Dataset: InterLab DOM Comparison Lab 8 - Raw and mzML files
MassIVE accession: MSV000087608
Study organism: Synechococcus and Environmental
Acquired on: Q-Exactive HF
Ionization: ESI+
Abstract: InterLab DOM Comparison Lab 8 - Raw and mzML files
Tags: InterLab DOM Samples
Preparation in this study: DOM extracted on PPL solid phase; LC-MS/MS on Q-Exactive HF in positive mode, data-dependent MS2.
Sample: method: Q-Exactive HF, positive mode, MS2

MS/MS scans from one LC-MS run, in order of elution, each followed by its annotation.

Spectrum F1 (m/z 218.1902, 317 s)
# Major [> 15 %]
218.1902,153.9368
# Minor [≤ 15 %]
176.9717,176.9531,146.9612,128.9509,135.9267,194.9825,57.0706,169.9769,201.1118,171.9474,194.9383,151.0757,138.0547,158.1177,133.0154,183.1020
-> No confident match or formula.

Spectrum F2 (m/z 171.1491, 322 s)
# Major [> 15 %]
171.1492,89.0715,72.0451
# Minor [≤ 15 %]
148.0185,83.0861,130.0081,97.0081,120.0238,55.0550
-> Ion C9H19N2O+, likely [M+H]+ of C9H18N2O; structure open. (p = 0.93).
Annotated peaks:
  72.0451 C3H6NO+ (loss of C6H13N)
  83.0861 C6H11+ (loss of C3H8N2O)
  89.0715 C3H9N2O+ (loss of C6H10)
  171.1492 C9H19N2O+ precursor
Ranked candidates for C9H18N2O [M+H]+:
  3-Cyclohexyl-1,1-dimethylurea, CN(C)C(=O)NC1CCCCC1 0.33
  none of these 0.67

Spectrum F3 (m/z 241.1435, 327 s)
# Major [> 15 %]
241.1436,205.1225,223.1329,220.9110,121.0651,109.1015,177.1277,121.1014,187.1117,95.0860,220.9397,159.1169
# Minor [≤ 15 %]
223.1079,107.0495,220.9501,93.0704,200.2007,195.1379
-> The ion is C13H21O4+. (p = 1.00).
Annotated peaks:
  93.0704 C7H9+
  95.0860 C7H11+
  107.0495 C7H7O+
  109.1015 C8H13+
  121.0651 C8H9O+
  121.1014 C9H13+
  159.1169 C12H15+ (loss of CH6O4)
  177.1277 C12H17O+ (loss of CH2O2 + H2O)
  187.1117 C13H15O+ (loss of 3 H2O)
  195.1379 C12H19O2+ (loss of CH2O2)
  205.1225 C13H17O2+ (loss of 2 H2O)
  223.1329 C13H19O3+ (loss of H2O)
  241.1436 C13H21O4+ precursor

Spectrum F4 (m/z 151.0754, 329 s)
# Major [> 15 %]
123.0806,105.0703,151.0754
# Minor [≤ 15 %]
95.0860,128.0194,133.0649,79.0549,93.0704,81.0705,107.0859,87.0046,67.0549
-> The ion is C9H11O2+. (p = 1.00).
Annotated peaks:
  79.0549 C6H7+ (loss of C3H4O2)
  95.0860 C7H11+ (loss of C2O2)
  105.0703 C8H9+ (loss of CH2O2)
  123.0806 C8H11O+ (loss of CO)
  133.0649 C9H9O+ (loss of H2O)
  151.0754 C9H11O2+ precursor

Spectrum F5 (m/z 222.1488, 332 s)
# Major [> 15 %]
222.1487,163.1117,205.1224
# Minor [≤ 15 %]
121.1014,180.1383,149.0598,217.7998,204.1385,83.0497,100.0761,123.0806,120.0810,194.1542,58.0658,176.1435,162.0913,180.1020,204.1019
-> The ion is C13H20NO2+. (p = 0.99).
Annotated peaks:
  58.0658 C3H8N+
  83.0497 C5H7O+
  100.0761 C5H10NO+
  120.0810 C8H10N+
  121.1014 C9H13+
  123.0806 C8H11O+ (loss of C5H9NO)
  149.0598 C9H9O2+ (loss of C4H11N)
  163.1117 C11H15O+ (loss of C2H5NO)
  180.1383 C11H18NO+ (loss of C2H2O)
  194.1542 C12H20NO+ (loss of CO)
  204.1385 C13H18NO+ (loss of H2O)
  205.1224 C13H17O2+ (loss of NH3)
  222.1487 C13H20NO2+ precursor

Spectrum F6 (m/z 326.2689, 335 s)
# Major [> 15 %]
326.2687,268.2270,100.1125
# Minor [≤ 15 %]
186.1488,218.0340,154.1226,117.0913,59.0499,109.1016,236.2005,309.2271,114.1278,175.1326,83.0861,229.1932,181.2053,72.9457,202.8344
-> The ion is C19H36NO3+. (p = 0.99).
Annotated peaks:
  59.0499 C3H7O+
  100.1125 C6H14N+
  109.1016 C8H13+
  114.1278 C7H16N+
  117.0913 C6H13O2+
  154.1226 C9H16NO+
  175.1326 C9H19O3+
  186.1488 C10H20NO2+
  236.2005 C15H26NO+ (loss of C4H10O2)
  268.2270 C16H30NO2+ (loss of C3H6O)
  326.2687 C19H36NO3+ precursor

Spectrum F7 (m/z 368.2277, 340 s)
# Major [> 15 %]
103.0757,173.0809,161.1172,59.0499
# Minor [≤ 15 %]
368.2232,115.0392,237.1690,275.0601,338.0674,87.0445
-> Ion C16H34NO8+, likely [M+NH4]+ of C16H30O8; structure open. (p = 0.96).
Annotated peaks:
  59.0499 C3H7O+
  103.0757 C5H11O2+
  115.0392 C5H7O3+
  161.1172 C8H17O3+
  173.0809 C8H13O4+

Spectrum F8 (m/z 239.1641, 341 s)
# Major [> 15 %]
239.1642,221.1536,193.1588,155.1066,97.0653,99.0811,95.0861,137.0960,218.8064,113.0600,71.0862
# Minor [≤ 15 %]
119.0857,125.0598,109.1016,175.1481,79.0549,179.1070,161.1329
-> The ion is C14H23O3+. (p = 1.00).
Annotated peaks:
  71.0862 C5H11+
  79.0549 C6H7+
  95.0861 C7H11+
  97.0653 C6H9O+
  99.0811 C6H11O+
  109.1016 C8H13+
  113.0600 C6H9O2+
  119.0857 C9H11+
  125.0598 C7H9O2+
  137.0960 C9H13O+
  155.1066 C9H15O2+ (loss of C5H8O)
  161.1329 C12H17+ (loss of C2H6O3)
  175.1481 C13H19+ (loss of CH2O2 + H2O)
  179.1070 C11H15O2+ (loss of C3H8O)
  193.1588 C13H21O+ (loss of CH2O2)
  221.1536 C14H21O2+ (loss of H2O)
  239.1642 C14H23O3+ precursor

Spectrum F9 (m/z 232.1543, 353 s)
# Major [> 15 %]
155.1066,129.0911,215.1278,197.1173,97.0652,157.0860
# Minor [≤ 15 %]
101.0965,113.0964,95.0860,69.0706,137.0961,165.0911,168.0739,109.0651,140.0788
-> The ion is C11H22NO4+. (p = 1.00).
Annotated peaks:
  69.0706 C5H9+
  95.0860 C7H11+
  97.0652 C6H9O+
  101.0965 C6H13O+
  113.0964 C7H13O+
  129.0911 C7H13O2+
  137.0961 C9H13O+ (loss of C2H9NO3)
  155.1066 C9H15O2+ (loss of C2H7NO2)
  157.0860 C8H13O3+ (loss of C3H9NO)
  197.1173 C11H17O3+ (loss of H2O + NH3)
  215.1278 C11H19O4+ (loss of NH3)

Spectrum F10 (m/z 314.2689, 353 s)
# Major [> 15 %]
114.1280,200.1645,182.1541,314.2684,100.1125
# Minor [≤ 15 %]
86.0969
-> The ion is C18H36NO3+. (p = 0.99).
Annotated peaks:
  86.0969 C5H12N+
  100.1125 C6H14N+
  114.1280 C7H16N+
  182.1541 C11H20NO+
  200.1645 C11H22NO2+
  314.2684 C18H36NO3+ precursor

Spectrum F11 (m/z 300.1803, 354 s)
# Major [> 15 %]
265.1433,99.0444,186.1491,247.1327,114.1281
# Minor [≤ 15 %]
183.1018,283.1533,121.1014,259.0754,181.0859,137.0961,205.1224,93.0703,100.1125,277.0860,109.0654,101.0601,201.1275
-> The ion is C15H26NO5+. (p = 1.00).
Annotated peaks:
  93.0703 C7H9+
  99.0444 C5H7O2+
  101.0601 C5H9O2+
  109.0654 C7H9O+
  121.1014 C9H13+
  137.0961 C9H13O+
  181.0859 C10H13O3+
  183.1018 C10H15O3+
  186.1491 C10H20NO2+
  201.1275 C14H17O+ (loss of CH9NO4)
  205.1224 C13H17O2+ (loss of C2H9NO3)
  247.1327 C15H19O3+ (loss of 2 H2O + NH3)
  265.1433 C15H21O4+ (loss of H2O + NH3)

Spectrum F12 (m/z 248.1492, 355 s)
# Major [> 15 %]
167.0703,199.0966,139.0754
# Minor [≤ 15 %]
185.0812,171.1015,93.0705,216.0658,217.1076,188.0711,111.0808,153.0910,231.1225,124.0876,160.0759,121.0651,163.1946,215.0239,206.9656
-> Ion C11H22NO5+, likely [M+NH4]+ of C11H18O5; structure open. (p = 0.98).
Annotated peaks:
  93.0705 C7H9+
  111.0808 C7H11O+
  139.0754 C8H11O2+
  153.0910 C9H13O2+ (loss of C2H9NO3)
  167.0703 C9H11O3+ (loss of C2H11NO2)
  171.1015 C9H15O3+ (loss of C2H7NO2)
  185.0812 C9H13O4+ (loss of C2H9NO)
  199.0966 C10H15O4+ (loss of CH7NO)
  217.1076 C10H17O5+ (loss of CH5N)
  231.1225 C11H19O5+ (loss of NH3)

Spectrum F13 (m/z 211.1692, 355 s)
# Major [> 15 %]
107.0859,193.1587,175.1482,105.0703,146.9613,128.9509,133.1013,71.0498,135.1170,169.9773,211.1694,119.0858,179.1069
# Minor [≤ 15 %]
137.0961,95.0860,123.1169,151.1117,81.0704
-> The ion is C13H23O2+. (p = 1.00).
Annotated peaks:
  71.0498 C4H7O+
  81.0704 C6H9+
  95.0860 C7H11+
  105.0703 C8H9+
  107.0859 C8H11+
  123.1169 C9H15+ (loss of C4H8O2)
  133.1013 C10H13+ (loss of C3H10O2)
  135.1170 C10H15+ (loss of C3H8O2)
  137.0961 C9H13O+ (loss of C4H10O)
  151.1117 C10H15O+ (loss of C3H8O)
  175.1482 C13H19+ (loss of 2 H2O)
  193.1587 C13H21O+ (loss of H2O)
  211.1694 C13H23O2+ precursor

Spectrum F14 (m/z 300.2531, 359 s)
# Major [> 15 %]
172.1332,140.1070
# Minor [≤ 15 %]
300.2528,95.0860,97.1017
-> The ion is C17H34NO3+. (p = 0.95).
Annotated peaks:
  95.0860 C7H11+
  140.1070 C8H14NO+
  172.1332 C9H18NO2+
  300.2528 C17H34NO3+ precursor

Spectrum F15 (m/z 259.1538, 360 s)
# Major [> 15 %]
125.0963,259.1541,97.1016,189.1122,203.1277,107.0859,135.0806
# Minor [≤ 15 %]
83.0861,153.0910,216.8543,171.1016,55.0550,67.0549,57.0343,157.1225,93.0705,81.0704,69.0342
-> Level 3: related to the [M+H]+ ion of Diethyl 2-methyl-3-oxosuccinate, CCOC(=O)C(=O)C(C)C(=O)OCC, with +C4H8 (+56.0626 Da). Ion C13H23O5+, neutral C13H22O5. The link is tentative.
Annotated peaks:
  55.0550 C4H7+
  57.0343 C3H5O+
  67.0549 C5H7+
  69.0342 C4H5O+
  81.0704 C6H9+
  83.0861 C6H11+
  93.0705 C7H9+
  97.1016 C7H13+
  107.0859 C8H11+
  125.0963 C8H13O+
  135.0806 C9H11O+
  153.0910 C9H13O2+
  157.1225 C9H17O2+
  203.1277 C10H19O4+ (loss of C3H4O)
  259.1541 C13H23O5+ precursor

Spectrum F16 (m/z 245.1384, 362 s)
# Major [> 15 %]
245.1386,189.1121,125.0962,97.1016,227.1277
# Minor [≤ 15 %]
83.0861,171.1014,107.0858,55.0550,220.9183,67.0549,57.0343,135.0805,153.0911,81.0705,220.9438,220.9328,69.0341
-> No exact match. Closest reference: Diethyl 2-methyl-3-oxosuccinate, CCOC(=O)C(=O)C(C)C(=O)OCC ([M+H]+ 203.0914), shifted by +42.0470 (+C3H6). So [M+H]+ of C12H20O5. Treat the relationship as a lead only.
Annotated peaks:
  55.0550 C4H7+
  57.0343 C3H5O+
  67.0549 C5H7+
  69.0341 C4H5O+
  81.0705 C6H9+
  83.0861 C6H11+
  97.1016 C7H13+
  107.0858 C8H11+
  125.0962 C8H13O+
  135.0805 C9H11O+
  153.0911 C9H13O2+ (loss of C3H8O3)
  171.1014 C9H15O3+ (loss of C3H6O2)
  189.1121 C9H17O4+ (loss of C3H4O)
  245.1386 C12H21O5+ precursor

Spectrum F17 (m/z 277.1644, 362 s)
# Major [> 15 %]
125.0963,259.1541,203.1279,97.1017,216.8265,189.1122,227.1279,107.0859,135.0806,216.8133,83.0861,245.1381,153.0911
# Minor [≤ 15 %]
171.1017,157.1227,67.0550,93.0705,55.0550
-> Ion C13H25O6+, likely [M+H]+ of C13H24O6; structure open. (p = 0.98).
Annotated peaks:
  55.0550 C4H7+
  67.0550 C5H7+
  83.0861 C6H11+
  93.0705 C7H9+
  97.1017 C7H13+
  107.0859 C8H11+
  125.0963 C8H13O+
  135.0806 C9H11O+
  157.1227 C9H17O2+
  171.1017 C9H15O3+
  189.1122 C9H17O4+ (loss of C4H8O2)
  203.1279 C10H19O4+ (loss of C3H6O2)
  227.1279 C12H19O4+ (loss of CH6O2)
  245.1381 C12H21O5+ (loss of CH4O)
  259.1541 C13H23O5+ (loss of H2O)
Ranked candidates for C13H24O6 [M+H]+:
  9-O-(2,3-dihydroxypropyl) 1-O-methyl nonanedioate, COC(=O)CCCCCCCC(=O)OCC(O)CO (in silico) 0.14
  none of these 0.86

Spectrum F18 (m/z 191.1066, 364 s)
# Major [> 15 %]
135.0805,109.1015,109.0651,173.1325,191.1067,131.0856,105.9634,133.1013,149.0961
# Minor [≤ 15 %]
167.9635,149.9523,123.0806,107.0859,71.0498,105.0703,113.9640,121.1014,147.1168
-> The ion is C12H15O2+. (p = 1.00).
Annotated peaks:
  71.0498 C4H7O+
  105.0703 C8H9+ (loss of C4H6O2)
  107.0859 C8H11+ (loss of C4H4O2)
  109.0651 C7H9O+ (loss of C5H6O)
  109.1015 C8H13+ (loss of C4H2O2)
  121.1014 C9H13+ (loss of C3H2O2)
  123.0806 C8H11O+ (loss of C4H4O)
  131.0856 C10H11+ (loss of C2H4O2)
  133.1013 C10H13+ (loss of C2H2O2)
  135.0805 C9H11O+ (loss of C3H4O)
  147.1168 C11H15+ (loss of CO2)
  149.0961 C10H13O+ (loss of C2H2O)
  191.1067 C12H15O2+ precursor

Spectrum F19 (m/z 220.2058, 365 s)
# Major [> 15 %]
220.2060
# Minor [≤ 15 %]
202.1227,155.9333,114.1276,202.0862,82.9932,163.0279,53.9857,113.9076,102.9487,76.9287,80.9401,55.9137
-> No confident match or formula.

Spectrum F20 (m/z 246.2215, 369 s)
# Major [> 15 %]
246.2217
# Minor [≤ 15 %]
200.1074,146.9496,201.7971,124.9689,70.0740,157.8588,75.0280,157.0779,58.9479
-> Unknown.

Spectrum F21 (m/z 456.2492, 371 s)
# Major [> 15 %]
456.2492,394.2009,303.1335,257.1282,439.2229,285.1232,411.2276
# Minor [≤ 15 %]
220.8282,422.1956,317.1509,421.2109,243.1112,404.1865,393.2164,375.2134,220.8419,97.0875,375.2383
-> The ion is C25H34N3O5+. (p = 0.99).
Annotated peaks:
  257.1282 C15H17N2O2+
  285.1232 C16H17N2O3+
  303.1335 C16H19N2O4+
  317.1509 C17H21N2O4+
  394.2009 C24H28NO4+ (loss of CH6N2O)
  411.2276 C24H31N2O4+ (loss of CH3NO)
  439.2229 C25H31N2O5+ (loss of NH3)
  456.2492 C25H34N3O5+ precursor

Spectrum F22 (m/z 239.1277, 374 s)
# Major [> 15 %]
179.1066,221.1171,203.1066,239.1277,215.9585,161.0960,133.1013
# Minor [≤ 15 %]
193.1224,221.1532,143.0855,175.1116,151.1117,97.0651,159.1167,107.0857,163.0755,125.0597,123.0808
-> Ion C13H19O4+, likely [M+H]+ of C13H18O4; structure open. (p = 0.84).
Annotated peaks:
  97.0651 C6H9O+
  107.0857 C8H11+
  123.0808 C8H11O+
  125.0597 C7H9O2+
  133.1013 C10H13+
  143.0855 C11H11+ (loss of C2H8O4)
  151.1117 C10H15O+ (loss of C3H4O3)
  159.1167 C12H15+ (loss of CH4O4)
  161.0960 C11H13O+ (loss of C2H6O3)
  163.0755 C10H11O2+ (loss of C3H8O2)
  175.1116 C12H15O+ (loss of CH2O2 + H2O)
  179.1066 C11H15O2+ (loss of C2H4O2)
  193.1224 C12H17O2+ (loss of CH2O2)
  203.1066 C13H15O2+ (loss of 2 H2O)
  221.1171 C13H17O3+ (loss of H2O)
  239.1277 C13H19O4+ precursor

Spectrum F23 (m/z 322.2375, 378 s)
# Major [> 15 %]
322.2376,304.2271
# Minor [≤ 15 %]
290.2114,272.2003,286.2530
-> Ion C19H32NO3+, likely [M+H]+ of C19H31NO3; structure open. (p = 0.97).
Annotated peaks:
  290.2114 C18H28NO2+ (loss of CH4O)
  304.2271 C19H30NO2+ (loss of H2O)
  322.2376 C19H32NO3+ precursor
Ranked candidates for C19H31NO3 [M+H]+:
  Penicolinate D, COC(=O)c1ccc(CCCCCCCCCCC(C)O)cn1 0.10
  CCCCCCCCC1CCC(O)c2[nH]c(C)c(OC)c(=O)c21 0.03
  none of these 0.87

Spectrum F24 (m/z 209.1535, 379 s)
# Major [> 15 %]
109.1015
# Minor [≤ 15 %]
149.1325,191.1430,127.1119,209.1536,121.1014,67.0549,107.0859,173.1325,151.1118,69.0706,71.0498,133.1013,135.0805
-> The ion is C13H21O2+. (p = 1.00).
Annotated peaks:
  67.0549 C5H7+
  107.0859 C8H11+
  109.1015 C8H13+
  121.1014 C9H13+ (loss of C4H8O2)
  127.1119 C8H15O+ (loss of C5H6O)
  149.1325 C11H17+ (loss of C2H4O2)
  151.1118 C10H15O+ (loss of C3H6O)
  173.1325 C13H17+ (loss of 2 H2O)
  191.1430 C13H19O+ (loss of H2O)
  209.1536 C13H21O2+ precursor

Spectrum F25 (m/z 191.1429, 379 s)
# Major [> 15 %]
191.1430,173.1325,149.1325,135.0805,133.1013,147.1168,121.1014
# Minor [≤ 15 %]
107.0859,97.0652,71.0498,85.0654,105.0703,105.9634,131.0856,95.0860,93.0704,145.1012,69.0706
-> The ion is C13H19O+. (p = 1.00).
Annotated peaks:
  69.0706 C5H9+
  71.0498 C4H7O+
  85.0654 C5H9O+
  93.0704 C7H9+ (loss of C6H10O)
  95.0860 C7H11+ (loss of C6H8O)
  97.0652 C6H9O+ (loss of C7H10)
  105.0703 C8H9+ (loss of C5H10O)
  107.0859 C8H11+ (loss of C5H8O)
  121.1014 C9H13+ (loss of C4H6O)
  131.0856 C10H11+ (loss of C3H8O)
  133.1013 C10H13+ (loss of C3H6O)
  135.0805 C9H11O+ (loss of C4H8)
  145.1012 C11H13+ (loss of C2H6O)
  147.1168 C11H15+ (loss of C2H4O)
  149.1325 C11H17+ (loss of C2H2O)
  173.1325 C13H17+ (loss of H2O)
  191.1430 C13H19O+ precursor

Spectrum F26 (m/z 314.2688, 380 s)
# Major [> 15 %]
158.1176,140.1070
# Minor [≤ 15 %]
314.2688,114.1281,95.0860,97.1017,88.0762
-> The ion is C18H36NO3+. (p = 1.00).
Annotated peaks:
  95.0860 C7H11+
  97.1017 C7H13+
  114.1281 C7H16N+
  140.1070 C8H14NO+
  158.1176 C8H16NO2+
  314.2688 C18H36NO3+ precursor

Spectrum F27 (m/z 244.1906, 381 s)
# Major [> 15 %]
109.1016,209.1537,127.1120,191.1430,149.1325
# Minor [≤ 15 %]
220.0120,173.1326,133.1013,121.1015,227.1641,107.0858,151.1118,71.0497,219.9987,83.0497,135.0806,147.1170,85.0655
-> Ion C13H26NO3+, likely [M+NH4]+ of C13H22O3; structure open. (p = 0.97).
Annotated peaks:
  71.0497 C4H7O+
  83.0497 C5H7O+
  107.0858 C8H11+
  109.1016 C8H13+
  121.1015 C9H13+
  127.1120 C8H15O+
  133.1013 C10H13+
  149.1325 C11H17+ (loss of C2H9NO3)
  151.1118 C10H15O+ (loss of C3H11NO2)
  173.1326 C13H17+ (loss of H9NO3)
  191.1430 C13H19O+ (loss of 2 H2O + NH3)
  209.1537 C13H21O2+ (loss of H2O + NH3)
  227.1641 C13H23O3+ (loss of NH3)

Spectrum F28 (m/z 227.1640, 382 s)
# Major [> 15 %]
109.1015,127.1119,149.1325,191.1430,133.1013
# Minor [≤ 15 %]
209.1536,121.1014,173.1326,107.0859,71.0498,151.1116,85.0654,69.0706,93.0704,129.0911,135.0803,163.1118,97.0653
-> Ion C13H23O3+, likely [M+H]+ of C13H22O3; structure open. (p = 0.92).
Annotated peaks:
  69.0706 C5H9+
  71.0498 C4H7O+
  85.0654 C5H9O+
  93.0704 C7H9+
  107.0859 C8H11+
  109.1015 C8H13+
  121.1014 C9H13+
  127.1119 C8H15O+
  133.1013 C10H13+ (loss of C3H10O3)
  149.1325 C11H17+ (loss of C2H6O3)
  151.1116 C10H15O+ (loss of C3H8O2)
  173.1326 C13H17+ (loss of 3 H2O)
  191.1430 C13H19O+ (loss of 2 H2O)
  209.1536 C13H21O2+ (loss of H2O)

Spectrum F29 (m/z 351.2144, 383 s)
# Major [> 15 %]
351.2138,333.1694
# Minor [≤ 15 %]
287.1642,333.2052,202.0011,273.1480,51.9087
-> Unknown.
